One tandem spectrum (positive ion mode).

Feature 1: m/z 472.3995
447.3466 15
437.3628 15 C27H49O4+ (H2O + NH3 lost)
419.3521 100 C27H47O3+ (2 H2O + NH3 lost)
401.3419 72 C27H45O2+ (H9NO3 lost)
323.2578 14
239.2376 35 C16H31O+
235.2056 39 C16H27O+
217.1958 32 C16H25+
167.1435 20 C11H19O+
161.1328 17 C12H17+
153.1278 16 C10H17O+
149.1329 35 C11H17+
147.1177 18 C11H15+
137.1330 18 C10H17+
135.1169 38 C10H15+
133.1012 24 C10H13+
123.1170 26 C9H15+
121.1014 33 C9H13+
119.0856 25 C9H11+
111.1170 16 C8H15+
109.1013 55 C8H13+
107.0857 25 C8H11+
97.1013 32 C7H13+
97.0649 15 C6H9O+
95.0856 73 C7H11+
93.0698 31 C7H9+
83.0856 37 C6H11+
81.0700 64 C6H9+
Annotation: Best ion formula, uncertain: C27H54NO5+. RT 11.4 min.

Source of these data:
Source given for the study: environmental samples
Acquired on: Q Exactive
Method: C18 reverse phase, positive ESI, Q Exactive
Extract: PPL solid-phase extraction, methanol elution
Material: seawater dissolved organic matter
Project: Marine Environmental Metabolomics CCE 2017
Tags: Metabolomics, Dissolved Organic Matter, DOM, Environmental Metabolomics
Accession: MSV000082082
